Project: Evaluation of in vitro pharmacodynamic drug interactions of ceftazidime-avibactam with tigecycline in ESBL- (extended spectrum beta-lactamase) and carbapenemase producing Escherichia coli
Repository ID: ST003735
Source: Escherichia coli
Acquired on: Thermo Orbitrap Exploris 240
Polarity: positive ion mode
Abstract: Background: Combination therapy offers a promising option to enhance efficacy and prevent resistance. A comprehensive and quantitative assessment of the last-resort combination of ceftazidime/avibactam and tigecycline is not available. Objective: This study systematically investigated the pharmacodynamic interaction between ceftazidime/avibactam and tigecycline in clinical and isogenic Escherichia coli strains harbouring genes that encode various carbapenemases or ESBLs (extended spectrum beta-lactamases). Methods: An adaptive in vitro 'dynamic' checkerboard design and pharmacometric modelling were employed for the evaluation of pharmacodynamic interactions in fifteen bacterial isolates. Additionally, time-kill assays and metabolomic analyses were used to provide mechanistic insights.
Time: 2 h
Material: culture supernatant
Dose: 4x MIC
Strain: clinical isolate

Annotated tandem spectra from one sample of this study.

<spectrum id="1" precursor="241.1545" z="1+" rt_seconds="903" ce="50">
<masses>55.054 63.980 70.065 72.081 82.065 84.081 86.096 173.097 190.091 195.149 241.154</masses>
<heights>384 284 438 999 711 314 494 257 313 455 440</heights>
<ann>"C4H7+" "" "C4H8N+" "C4H10N+" "C5H8N+" "C5H10N+" "C5H12N+" "" "" "C11H19N2O+ (loss of CH2O2)" "C12H21N2O3+ precursor"</ann>
</spectrum>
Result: The ion is C12H21N2O3+. Likely class: Carboxylic acids and derivatives.

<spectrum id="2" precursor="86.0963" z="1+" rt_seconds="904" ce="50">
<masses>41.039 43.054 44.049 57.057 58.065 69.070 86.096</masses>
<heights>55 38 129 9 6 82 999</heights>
<ann>"C3H5+ (loss of C2H7N)" "C3H7+ (loss of C2H5N)" "C2H6N+ (loss of C3H6)" "" "C3H8N+ (loss of C2H4)" "C5H9+ (loss of NH3)" "C5H12N+ precursor"</ann>
</spectrum>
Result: The ion is C5H12N+. May be an in-source fragment.

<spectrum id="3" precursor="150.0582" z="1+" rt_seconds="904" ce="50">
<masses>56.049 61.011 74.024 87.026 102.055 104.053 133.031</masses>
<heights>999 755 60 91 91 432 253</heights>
<ann>"C3H6N+ (loss of C2H6O2S)" "C2H5S+ (loss of C3H7NO2)" "C2H4NO2+ (loss of C3H8S)" "C4H7S+ (loss of CH5NO2)" "C4H8NO2+ (loss of CH4S)" "C4H10NS+ (loss of CH2O2)" "C5H9O2S+ (loss of NH3)"</ann>
</spectrum>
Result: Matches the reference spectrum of Methionine. Formula C5H11NO2S, ion [M+H]+, structure CSCCC(N)C(=O)O. (Organic acids and derivatives > Carboxylic acids and derivatives)

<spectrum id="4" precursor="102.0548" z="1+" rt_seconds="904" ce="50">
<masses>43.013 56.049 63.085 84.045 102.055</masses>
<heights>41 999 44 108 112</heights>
<ann>"" "C3H6N+ (loss of CH2O2)" "" "C4H6NO+ (loss of H2O)" "C4H8NO2+ precursor"</ann>
</spectrum>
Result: The ion is C4H8NO2+. May be an in-source fragment.

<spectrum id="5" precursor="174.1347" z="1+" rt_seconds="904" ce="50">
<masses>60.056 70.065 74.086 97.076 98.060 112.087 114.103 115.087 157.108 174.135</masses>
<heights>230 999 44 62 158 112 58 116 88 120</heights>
<ann>"" "C4H8N+" "" "C5H9N2+ (loss of CH7N3O)" "" "C5H10N3+ (loss of CH6N2O)" "C5H12N3+ (loss of CH4N2O)" "C5H11N2O+ (loss of CH5N3)" "C6H13N4O+ (loss of NH3)" "C6H16N5O+ precursor"</ann>
</spectrum>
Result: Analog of Arginine (N=C(N)NCCCC(N)C(=O)O); mass difference -0.9840, +HN -O. Likely C6H15N5O, observed as [M+H]+. Probably O replaced by NH (such as acid to amide); the site is not known. The formula is firmer than the structure.

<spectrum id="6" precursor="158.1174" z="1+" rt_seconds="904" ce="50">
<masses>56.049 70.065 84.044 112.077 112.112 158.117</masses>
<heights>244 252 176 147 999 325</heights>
<ann>"C3H6N+" "C4H8N+ (loss of C4H8O2)" "C4H6NO+ (loss of C4H10O)" "C6H10NO+ (loss of C2H6O)" "C7H14N+ (loss of CH2O2)" "C8H16NO2+ precursor"</ann>
</spectrum>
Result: Ion C8H16NO2+, likely [M+H]+ of C8H15NO2; structure open.

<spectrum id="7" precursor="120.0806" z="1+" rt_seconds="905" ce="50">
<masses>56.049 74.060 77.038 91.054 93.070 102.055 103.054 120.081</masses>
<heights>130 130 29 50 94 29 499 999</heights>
<ann>"C3H6N+ (loss of C5H4)" "" "C6H5+ (loss of C2H5N)" "C7H7+ (loss of CH3N)" "C7H9+ (loss of HCN)" "" "C8H7+ (loss of NH3)" "C8H10N+ precursor"</ann>
</spectrum>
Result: The ion is C8H10N+. May be an in-source fragment.

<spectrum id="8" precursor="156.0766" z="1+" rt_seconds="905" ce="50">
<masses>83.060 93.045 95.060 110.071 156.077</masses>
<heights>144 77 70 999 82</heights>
<ann>"C4H7N2+ (loss of C2H3NO2)" "C5H5N2+ (loss of CH5NO2)" "C5H7N2+ (loss of CH3NO2)" "C5H8N3+ histidine immonium" "C6H10N3O2+ precursor"</ann>
</spectrum>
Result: [M+H]+, C6H9N3O2, NC(Cc1cnc[nH]1)C(=O)O, histidine [level 2]. Belongs to Organic acids and derivatives / Carboxylic acids and derivatives.
